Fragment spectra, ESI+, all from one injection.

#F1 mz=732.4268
'188.070' '28'
'205.097' '44' <C11H13N2O2+>
'256.227' '100'
'257.230' '16'
'284.222' '81'
'285.224' '14'
'349.150' '13'
'441.307' '14'
'449.213' '42'
'732.428' '52' <C36H58N7O9+ precursor>
Interpretation: Likely formula C36H57N7O9 ([M+H]+, ion C36H58N7O9+). Class: Polypeptides. (p = 0.94). Retention time: 4.9 min.

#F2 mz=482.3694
'129.102' '100' <C6H13N2O+>
'156.175' '83' <C10H22N+>
'157.177' '12'
'181.159' '17' <C12H21O+>
'186.123' '33' <C8H16N3O2+>
'252.231' '18' <C16H30NO+>
'255.243' '20' <C15H31N2O+>
'297.253' '41' <C17H33N2O2+>
'383.300' '19' <C20H39N4O3+ (C5H9NO lost)>
'482.369' '31' <C25H48N5O4+ precursor>
Interpretation: Likely formula C25H47N5O4 ([M+H]+, ion C25H48N5O4+). Class: Carboxylic acids and derivatives. (p = 0.96). Retention time: 5.0 min.
Chance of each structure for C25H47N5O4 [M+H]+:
  CCCCCCCCCC1CC(=O)NCC(=O)NC(CCCCN)C(=O)NC(C(C)C)C(=O)N1 10%
  CC(C)CCCCCCC1CC(=O)NCC(=O)NC(CCCCN)C(=O)NC(C(C)C)C(=O)N1 (in silico) 3%
  other 87%

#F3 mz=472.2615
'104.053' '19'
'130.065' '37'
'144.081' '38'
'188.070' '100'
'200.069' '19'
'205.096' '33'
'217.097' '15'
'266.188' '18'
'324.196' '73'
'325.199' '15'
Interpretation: Unassigned. Retention time: 5.6 min.

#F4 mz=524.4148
'129.102' '100' <C6H13N2O+>
'131.118' '13' <C6H15N2O+>
'184.206' '67' <C12H26N+>
'186.124' '24' <C8H16N3O2+>
'228.135' '18' <C10H18N3O3+>
'297.290' '14' <C18H37N2O+>
'339.298' '25' <C20H39N2O2+>
'340.301' '13'
'411.331' '21' <C22H43N4O3+>
'524.417' '39' <C28H54N5O4+ precursor>
Interpretation: Likely formula C28H53N5O4 ([M+H]+, ion C28H54N5O4+). Class: Carboxylic acids and derivatives. (p = 0.96). Retention time: 5.7 min.
Chance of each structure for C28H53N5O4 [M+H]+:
  CCCCCCCCCCCC1CC(=O)NCC(=O)NC(CCCCN)C(=O)NC(C(C)CC)C(=O)N1 4%
  CCCCCCCCCCCC1CC(=O)NCC(=O)NC(CCCCN)C(=O)NC(CC(C)C)C(=O)N1 3%
  CCC(C)C1NC(=O)C(CCCCN)NC(=O)CNC(=O)CC(CCCCCCCCC(C)C)NC1=O (in silico) 3%
  other 90%

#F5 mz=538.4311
'129.103' '100' <C6H13N2O+>
'186.124' '45' <C8H16N3O2+>
'198.221' '84' <C13H28N+>
'199.224' '19'
'228.134' '23' <C10H18N3O3+>
'308.294' '26' <C20H38NO+>
'353.316' '48'
'410.337' '20'
'425.350' '37'
'538.432' '71' <C29H56N5O4+ precursor>
Interpretation: Likely formula C29H55N5O4 ([M+H]+, ion C29H56N5O4+). Class: Carboxylic acids and derivatives. (p = 0.97). Retention time: 6.0 min.

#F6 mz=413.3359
'86.060' '23' <C4H8NO+>
'87.043' '5' <C4H7O2+>
'104.069' '8'
'153.104' '17' <C8H13N2O+>
'154.087' '24' <C8H12NO2+>
'171.112' '32' <C8H15N2O2+>
'172.097' '100' <C8H14NO3+>
'173.099' '15'
'189.122' '11' <C8H17N2O3+>
'413.334' '8' <C23H45N2O4+ precursor>
Interpretation: Likely formula C23H44N2O4 ([M+H]+, ion C23H45N2O4+). Class: Fatty Acyls. (p = 0.86). Retention time: 6.8 min.
Chance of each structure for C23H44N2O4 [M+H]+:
  CCCCCCCCCCCCCCC(=O)NCCCC(=O)NCCCC(=O)O (in silico) 11%
  other 89%

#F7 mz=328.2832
'58.090' '11'
'86.060' '100' <C4H8NO+>
'87.043' '30' <C4H7O2+>
'87.061' '11'
'95.084' '41' <C7H11+>
'97.102' '11' <C7H13+>
'104.010' '10'
'104.071' '44' <C4H10NO2+>
'161.131' '11' <C12H17+>
'171.119' '10' <C13H15+>
Interpretation: Ion formula C19H38NO3+; adduct and structure open. (p = 0.98). Retention time: 7.2 min.

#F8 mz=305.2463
'117.085' '31'
'119.084' '30' <C9H11+>
'121.100' '55' <C9H13+>
'131.084' '31' <C10H11+>
'133.100' '75' <C10H13+>
'145.104' '57'
'146.102' '34'
'159.117' '88' <C12H15+>
'201.162' '100' <C15H21+>
'287.236' '35' <C20H31O+ (H2O lost)>
Interpretation: Ion formula C20H33O2+; adduct and structure open. (p = 1.00). Retention time: 7.4 min.
Chance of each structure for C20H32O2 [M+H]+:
  Drostanolone, CC1CC2(C)C(CCC3C4CCC(O)C4(C)CCC32)CC1=O 6%
  CC1CCC2(C)C(CCC3C4CCC(=O)C4(C)CC(O)C32)C1 5%
  other 89%

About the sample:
Source given for the study: environmental samples
Instrument: maXis
Preparation in this study: C18 reversed-phase UHPLC on a Bruker maXis Impact, positive polarity LC-MS/MS.
This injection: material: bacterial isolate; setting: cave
Title: Cave Bacteria Metabolic Profiling
Repository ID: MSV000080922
